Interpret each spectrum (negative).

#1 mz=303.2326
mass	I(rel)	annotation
57.0345	20	C3H5O-
59.0138	100	C2H3O2-
71.0149	18
87.0086	34
210.1653	18
239.0092	17
303.2331	44	C20H31O2- precursor
Assignment: Likely formula C20H32O2 ([M-H]-, ion C20H31O2-). tR 2.3 min. Energy setting: 30.

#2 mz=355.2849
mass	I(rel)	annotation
59.0137	100	C2H3O2-
87.0091	19	C3H3O3-
234.8909	15
355.2855	41	C21H39O4- precursor
Assignment: Ion formula C21H39O4-; adduct and structure open. tR 2.4 min. Energy setting: 30.

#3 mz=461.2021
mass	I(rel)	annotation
59.0138	100	C2H3O2-
87.0088	27	C3H3O3-
97.0661	22	C6H9O-
99.0450	25	C5H7O2-
111.0451	20	C6H7O2-
113.0608	27	C6H9O2-
187.0554	21
267.8734	27
411.6613	19
451.2576	21
Assignment: Ion formula C21H33O11-; adduct and structure open. tR 2.4 min. Energy setting: 30.

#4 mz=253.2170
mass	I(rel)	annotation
63.0754	10
118.9183	11
209.1541	49	C13H21O2- (loss of C3H8)
248.1201	9
253.2170	100	C16H29O2- precursor
Assignment: Ion formula C16H29O2-; adduct and structure open. Possibly formed in the source. tR 2.4 min. Energy setting: 30.

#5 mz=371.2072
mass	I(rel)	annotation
59.0139	100	C2H3O2-
87.0090	41	C3H3O3-
113.0629	26
147.9958	28
353.2662	43
Assignment: Ion formula C19H31O7-; adduct and structure open. tR 2.4 min. Energy setting: 30.

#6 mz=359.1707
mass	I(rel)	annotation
59.0138	100	C2H3O2-
87.0087	19	C3H3O3-
131.1726	15
315.2341	15
328.2207	11
359.1670	12	C17H27O8- precursor
Assignment: Ion formula C17H27O8-; adduct and structure open. tR 2.4 min. Energy setting: 30.

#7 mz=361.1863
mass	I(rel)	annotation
52.9934	16
59.0139	100	C2H3O2-
113.0617	20	C6H9O2-
Assignment: Ion formula C17H29O8-; adduct and structure open. tR 2.4 min. Energy setting: 30.

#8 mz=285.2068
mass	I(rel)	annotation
57.0344	28	C3H5O-
59.0138	72	C2H3O2-
87.0086	48	C3H3O3-
285.2072	100	C16H29O4- precursor
Assignment: Ion formula C16H29O4-; adduct and structure open. tR 2.4 min. Energy setting: 30.

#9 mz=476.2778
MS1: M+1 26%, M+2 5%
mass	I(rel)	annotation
214.0492	2
279.2329	100	C18H31O2-
280.2364	3
476.2776	3	C23H43NO7P- precursor
Assignment: Lipid: LPE 18:2 (C23H44NO7P, [M-H]-). The chain is known only by its carbons and double bonds. tR 2.4 min. Energy setting: 30.

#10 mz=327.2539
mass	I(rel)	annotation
59.0138	39	C2H3O2-
87.0087	12	C3H3O3-
221.1640	12
309.2439	15	C19H33O3- (loss of H2O)
327.2539	100	C19H35O4- precursor
Assignment: Ion formula C19H35O4-; adduct and structure open. tR 2.5 min. Energy setting: 30.

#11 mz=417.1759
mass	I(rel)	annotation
59.0137	100	C2H3O2-
87.0088	16	C3H3O3-
99.0444	14	C5H7O2-
133.1728	13
Assignment: Ion formula C19H29O10-; adduct and structure open. tR 2.5 min. Energy setting: 30.

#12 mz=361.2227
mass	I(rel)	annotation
59.0138	100	C2H3O2-
81.0210	21
97.0660	24	C6H9O-
182.8632	21
263.1145	20	C11H19O7- (loss of C7H14)
Assignment: Ion formula C18H33O7-; adduct and structure open. tR 2.5 min. Energy setting: 30.

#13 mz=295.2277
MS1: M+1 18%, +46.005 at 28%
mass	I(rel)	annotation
57.0346	1	C3H5O-
59.0138	5	C2H3O2-
87.0083	2	C3H3O3-
139.0766	1	C8H11O2-
155.1446	1	C10H19O-
163.1130	1	C11H15O-
171.1025	1	C9H15O3-
195.1387	2	C12H19O2-
213.1497	3	C12H21O3- (loss of C6H10)
230.9856	2
251.2028	1
251.2372	6	C17H31O- (loss of CO2)
277.2176	5	C18H29O2- (loss of H2O)
295.2283	100	C18H31O3- precursor
Assignment: Ion formula C18H31O3-; adduct and structure open. tR 2.6 min. Energy setting: 30.

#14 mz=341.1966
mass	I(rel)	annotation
59.0139	100	C2H3O2-
87.0089	9	C3H3O3-
169.0853	7
341.1918	8
Assignment: Ion formula C18H29O6-; adduct and structure open. tR 2.6 min. Energy setting: 30.

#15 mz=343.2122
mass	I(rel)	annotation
59.0138	100	C2H3O2-
60.0171	9
Assignment: Ion formula C18H31O6-; adduct and structure open. tR 2.7 min. Energy setting: 30.

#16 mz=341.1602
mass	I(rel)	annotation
59.0138	100	C2H3O2-
68.8924	8
87.0087	7	C3H3O3-
118.0093	8
175.8349	7
Assignment: Ion formula C17H25O7-; adduct and structure open. tR 2.7 min. Energy setting: 30.

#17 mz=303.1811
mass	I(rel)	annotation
59.0139	100	C2H3O2-
87.0090	29	C3H3O3-
99.0456	21	C5H7O2-
111.0451	25	C6H7O2-
204.1697	20
Assignment: Ion formula C15H27O6-; adduct and structure open. tR 2.7 min. Energy setting: 30.

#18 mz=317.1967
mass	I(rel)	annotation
57.0346	18	C3H5O-
59.0138	100	C2H3O2-
73.0298	18	C3H5O2-
87.0089	38	C3H3O3-
99.0447	71	C5H7O2-
113.0602	23	C6H9O2-
234.9748	15
235.9742	36
317.2013	24
Assignment: Ion formula C16H29O6-; adduct and structure open. tR 2.7 min. Energy setting: 30.

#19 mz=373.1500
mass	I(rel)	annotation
57.0344	32	C3H5O-
59.0137	100	C2H3O2-
246.8994	16
357.0143	28
Assignment: Ion formula C17H25O9-; adduct and structure open. tR 2.7 min. Energy setting: 30.

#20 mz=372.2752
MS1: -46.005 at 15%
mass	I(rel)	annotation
59.0138	100	C2H3O2-
83.0433	29
87.0087	33	C3H3O3-
104.1260	25
312.2548	100	C18H34NO3- (loss of C2H4O2)
Assignment: Ion formula C20H38NO5-; adduct and structure open. tR 2.8 min. Energy setting: 30.

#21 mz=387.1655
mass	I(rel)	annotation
59.0138	100	C2H3O2-
73.0292	19	C3H5O2-
87.0089	31	C3H3O3-
143.0717	27	C7H11O3-
156.1048	19
352.9037	18
Assignment: Ion formula C18H27O9-; adduct and structure open. tR 2.8 min. Energy setting: 30.

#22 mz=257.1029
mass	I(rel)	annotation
51.0139	46
59.0141	98	C2H3O2-
87.0089	86	C3H3O3-
153.0924	60	C9H13O2-
173.9403	46
213.1148	65
257.1058	100	C12H17O6- precursor
Assignment: Ion formula C12H17O6-; adduct and structure open. tR 2.8 min. Energy setting: 30.

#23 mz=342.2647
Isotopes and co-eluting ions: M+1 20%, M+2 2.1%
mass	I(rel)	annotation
59.0139	100	C2H3O2-
Assignment: Ion formula C19H36NO4-; adduct and structure open. tR 2.8 min. Energy setting: 30.

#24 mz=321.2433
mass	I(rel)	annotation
52.0038	32
59.0139	100	C2H3O2-
63.9197	32
89.8885	36
95.0504	40	C6H7O-
113.0602	42	C6H9O2-
141.8820	33
321.2430	84	C20H33O3- precursor
Assignment: Ion formula C20H33O3-; adduct and structure open. tR 2.9 min. Energy setting: 30.

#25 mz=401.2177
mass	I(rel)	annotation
53.9356	20
59.0138	100	C2H3O2-
87.0088	21	C3H3O3-
102.9602	18
Assignment: Ion formula C20H33O8-; adduct and structure open. tR 3.0 min. Energy setting: 30.

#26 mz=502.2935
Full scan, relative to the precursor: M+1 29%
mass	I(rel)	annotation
59.0139	7	C2H3O2-
61.9883	4
126.9434	4
196.0400	7
214.0495	4	C5H13NO6P-
251.7927	4
305.2484	100	C20H33O2-
333.8124	4
502.2932	14	C25H45NO7P- precursor
Assignment: Lipid: LPE 20:3 (C25H46NO7P, [M-H]-). tR 3.0 min. Energy setting: 30.

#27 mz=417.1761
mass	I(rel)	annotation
57.0347	17	C3H5O-
59.0139	100	C2H3O2-
61.0125	16
87.0087	18	C3H3O3-
143.0725	16
290.8381	19
357.1896	17
Assignment: Ion formula C19H29O10-; adduct and structure open. tR 3.1 min. Energy setting: 30.

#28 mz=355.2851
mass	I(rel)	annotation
59.0138	100	C2H3O2-
87.0087	15	C3H3O3-
113.9920	7
164.1749	7
355.2864	20	C21H39O4- precursor
Assignment: Ion formula C21H39O4-; adduct and structure open. tR 3.1 min. Energy setting: 30.

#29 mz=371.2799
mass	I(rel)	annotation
59.0139	100	C2H3O2-
86.1033	24
87.0091	47	C3H3O3-
Assignment: Ion formula C21H39O5-; adduct and structure open. tR 3.2 min. Energy setting: 30.

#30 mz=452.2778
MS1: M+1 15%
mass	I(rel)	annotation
196.0378	13	C5H11NO5P-
214.0497	2
255.2329	100	C16H31O2-
256.2368	3
452.2783	14	C21H43NO7P- precursor
Assignment: Lipid: LPE 16:0 (C21H44NO7P, [M-H]-). tR 3.2 min. Energy setting: 30.

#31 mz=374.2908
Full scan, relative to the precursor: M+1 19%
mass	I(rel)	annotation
57.0792	5
59.0138	58	C2H3O2-
70.0298	13	C3H4NO-
225.2225	7	C15H29O-
286.2775	8
293.8938	4
314.2249	6
314.2704	100	C18H36NO3- (loss of C2H4O2)
Assignment: Ion formula C20H40NO5-; adduct and structure open. Class: Carboxylic acids and derivatives. tR 3.3 min. Energy setting: 30.

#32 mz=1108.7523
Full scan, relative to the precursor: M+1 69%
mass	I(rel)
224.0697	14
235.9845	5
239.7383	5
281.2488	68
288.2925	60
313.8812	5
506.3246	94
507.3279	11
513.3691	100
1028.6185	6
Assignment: Unassigned. tR 3.3 min. Energy setting: 30.

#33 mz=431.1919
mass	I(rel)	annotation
57.0347	22	C3H5O-
59.0139	100	C2H3O2-
87.0090	32	C3H3O3-
232.2664	19
253.8071	21
Assignment: Ion formula C20H31O10-; adduct and structure open. tR 3.4 min. Energy setting: 30.

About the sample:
Sample origin: Caenorhabditis elegans
Instrument: Thermo Orbitrap ID-X Tribrid
Sample metadata: time: day 1 adult; genotype: osm-8(dr170) ptr-23(dr180) double mutant; method: negative mode lipidomics, C18; medium: NGM plates with OP50, 51 mM NaCl; material: whole worms (day 1 adults); chromatography: Reversed phase; Thermo Accucore Vanquish C18+ UHPLC (100 x 2.1mm, 1.5um)
Title: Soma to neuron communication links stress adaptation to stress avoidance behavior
